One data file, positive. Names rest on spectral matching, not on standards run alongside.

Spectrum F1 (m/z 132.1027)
pico 58.0678 intens. 14 | pico 68.0508 intens. 5 = C4H6N+ loss of C2H8O2 | pico 72.0807 intens. 9 = C4H10N+ loss of C2H4O2 | pico 82.0652 intens. 8 = C5H8N+ loss of CH6O2 | pico 84.0816 intens. 54 = C5H10N+ loss of CH4O2 |
pico 84.9604 intens. 13 | pico 85.0827 intens. 5 | pico 95.0853 intens. 4 | pico 119.9171 intens. 8 | pico 132.1028 intens. 100 = precursor
What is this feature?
Ion C6H14NO2+, likely [M+H]+ of C6H13NO2; structure open. It comes off at 0.3 min.
Candidates for C6H13NO2 [M+H]+, with the chance of each: 4-(2-Hydroxyethyl)morpholine, OCCN1CCOCC1 0.12; not listed 0.88

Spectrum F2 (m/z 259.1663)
pico 84.0816 intens. 8 = C5H10N+ | pico 132.1034 intens. 11 = C6H14NO2+ | pico 150.1287 intens. 13 = C10H16N+ | pico 152.1437 intens. 13 = C10H18N+ | pico 167.1553 intens. 17 = C10H19N2+ loss of C2H4O4 |
pico 168.1395 intens. 100 = C10H18NO+ loss of C2H5NO3 | pico 169.1706 intens. 14 = C10H21N2+ loss of C2H2O4 | pico 213.1606 intens. 65 = C11H21N2O2+ loss of CH2O2 | pico 214.1457 intens. 26 = C11H20NO3+ loss of CH3NO | pico 259.1668 intens. 16 = precursor
Best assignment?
Ion C12H23N2O4+, likely [M+H]+ of C12H22N2O4; structure open. Class: Carboxylic acids and derivatives. It comes off at 0.3 min.

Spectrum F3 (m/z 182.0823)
pico 84.9603 intens. 11 | pico 91.0550 intens. 100 = C7H7+ benzyl/tropylium | pico 92.0578 intens. 6 | pico 95.0494 intens. 37 = C6H7O+ loss of C3H5NO2 | pico 107.0504 intens. 24 = C7H7O+ hydroxybenzyl |
pico 119.0500 intens. 54 = C8H7O+ loss of CH5NO2 | pico 120.0542 intens. 5 | pico 123.0450 intens. 34 = C7H7O2+ loss of C2H5NO | pico 136.0765 intens. 49 = C8H10NO+ tyrosine immonium | pico 147.0453 intens. 9
Which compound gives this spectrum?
Tyrosine, C9H11NO3, [M+H]+, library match (level 2). SMILES NC(Cc1ccc(O)cc1)C(=O)O. Belongs to Carboxylic acids and derivatives. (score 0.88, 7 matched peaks). It comes off at 0.3 min.

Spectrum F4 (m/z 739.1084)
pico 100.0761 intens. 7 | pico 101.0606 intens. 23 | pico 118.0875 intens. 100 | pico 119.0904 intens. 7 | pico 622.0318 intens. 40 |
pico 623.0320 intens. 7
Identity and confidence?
Not annotated. It comes off at 0.3 min.

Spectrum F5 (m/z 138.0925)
pico 77.0393 intens. 44 = C6H5+ phenyl | pico 81.0334 intens. 11 | pico 91.0548 intens. 65 = C7H7+ benzyl/tropylium | pico 92.0593 intens. 8 | pico 93.0703 intens. 26 = C7H9+ loss of CH3NO |
pico 95.0521 intens. 13 | pico 103.0547 intens. 100 = C8H7+ loss of H2O + NH3 | pico 104.0585 intens. 12 | pico 119.0357 intens. 10 | pico 121.0651 intens. 60 = C8H9O+ loss of NH3
What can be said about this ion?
Tyramine, C8H11NO, [M+H]+, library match (level 2). SMILES NCCc1ccc(O)cc1. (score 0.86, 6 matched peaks). It comes off at 0.6 min.

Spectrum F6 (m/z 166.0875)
pico 77.0394 intens. 6 | pico 79.0555 intens. 5 = C6H7+ loss of C3H5NO2 | pico 84.9599 intens. 3 | pico 91.0556 intens. 10 = C7H7+ benzyl/tropylium | pico 93.0702 intens. 8 = C7H9+ loss of C2H3NO2 |
pico 95.0500 intens. 2 | pico 103.0551 intens. 96 = C8H7+ loss of CH5NO2 | pico 104.0578 intens. 11 | pico 120.0815 intens. 100 = C8H10N+ phenylalanine immonium | pico 121.0858 intens. 11
Identity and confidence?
Putatively Phenylalanine (C9H11NO2, [M+H]+): NC(Cc1ccccc1)C(=O)O. Belongs to Carboxylic acids and derivatives. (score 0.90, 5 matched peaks). It comes off at 1.0 min.

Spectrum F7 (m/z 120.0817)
pico 77.0389 intens. 33 = C6H5+ loss of C2H5N | pico 91.0555 intens. 46 = C7H7+ loss of CH3N | pico 92.0582 intens. 10 | pico 93.0598 intens. 5 | pico 93.0718 intens. 6 |
pico 103.0551 intens. 100 = C8H7+ loss of NH3 | pico 104.0567 intens. 26 | pico 105.0458 intens. 11 | pico 118.0663 intens. 10
Which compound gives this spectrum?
The ion is C8H10N+. It comes off at 1.2 min.

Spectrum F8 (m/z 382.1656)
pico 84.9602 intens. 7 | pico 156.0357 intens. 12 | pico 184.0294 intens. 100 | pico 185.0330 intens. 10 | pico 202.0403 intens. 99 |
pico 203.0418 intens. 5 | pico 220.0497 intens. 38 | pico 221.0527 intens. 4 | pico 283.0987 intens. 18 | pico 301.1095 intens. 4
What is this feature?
Unknown. It comes off at 1.3 min.

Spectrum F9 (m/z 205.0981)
pico 115.0554 intens. 18 = C9H7+ loss of C2H6N2O2 | pico 117.0594 intens. 16 | pico 118.0662 intens. 100 = C8H8N+ loss of C3H5NO2 | pico 130.0664 intens. 16 = C9H8N+ indolylmethyl (quinolinium) | pico 132.0819 intens. 23 = C9H10N+ loss of C2H3NO2 |
pico 142.0658 intens. 22 = C10H8N+ loss of CH5NO2 | pico 143.0742 intens. 35 = C10H9N+• | pico 144.0813 intens. 37 = C10H10N+ loss of CH3NO2 | pico 146.0612 intens. 80 = C9H8NO+ loss of C2H5NO | pico 170.0605 intens. 15 = C11H8NO+ loss of H2O + NH3
Annotation?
[M+H]+, C11H12N2O2, c1[nH]c2ccccc2c1CC(N)C(=O)O, Tryptophan [level 2]. It comes off at 2.8 min.

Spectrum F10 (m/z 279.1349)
pico 70.0668 intens. 3 | pico 91.0550 intens. 20 = C7H7+ | pico 110.0725 intens. 3 | pico 116.0710 intens. 26 = C5H10NO2+ | pico 119.0502 intens. 31 = C8H7O+ |
pico 120.0816 intens. 19 = C8H10N+ | pico 129.1029 intens. 3 | pico 132.0658 intens. 6 | pico 136.0767 intens. 100 = C8H10NO+ | pico 137.0795 intens. 8
Annotation?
Level 3: C14H18N2O4 | [M+H]+ | tyrosyl-proline or isomer | NC(Cc1ccc(O)cc1)C(=O)N1CCCC1C(=O)O. It comes off at 2.9 min.

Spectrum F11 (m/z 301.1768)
pico 86.0968 intens. 54 = C5H12N+ | pico 132.0668 intens. 32 = C5H10NO3+ | pico 150.1286 intens. 48 = C10H16N+ | pico 167.1550 intens. 48 = C10H19N2+ | pico 168.1389 intens. 37 = C10H18NO+ |
pico 169.1706 intens. 60 = C10H21N2+ | pico 196.1341 intens. 44 = C11H18NO2+ | pico 213.1607 intens. 85 = C11H21N2O2+ loss of C3H4O3 | pico 243.1129 intens. 89 = C11H17NO5+• | pico 255.1717 intens. 100 = C13H23N2O3+ loss of CH2O2
Identity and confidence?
Ion formula probably C14H25N2O5+. It comes off at 2.9 min.
Candidates for C14H24N2O5 [M+H]+, with the chance of each: CC(=O)NC(CCCCNC1(C(=O)O)CCCC1)C(=O)O (in silico) 0.17; not listed 0.83

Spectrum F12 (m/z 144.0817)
pico 91.0550 intens. 34 = C7H7+ loss of C3H3N | pico 103.0552 intens. 14 = C8H7+ loss of C2H3N | pico 115.0549 intens. 95 = C9H7+ loss of CH3N | pico 116.0597 intens. 24 | pico 117.0594 intens. 57 |
pico 118.0650 intens. 9 | pico 127.0553 intens. 19 = C10H7+ loss of NH3 | pico 128.0517 intens. 10 | pico 142.0659 intens. 24 | pico 144.0809 intens. 100 = precursor
What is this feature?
The ion is C10H10N+. Class: Indoles and derivatives. It comes off at 3.0 min.

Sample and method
Organism or sample type: Acinonyx jubatus
Acquired on: maXis
Sample: time: Pre-transition; method: C18 positive ESI maXis; health: healthy; treatment: diet change to new meat diet; material: feces
Project: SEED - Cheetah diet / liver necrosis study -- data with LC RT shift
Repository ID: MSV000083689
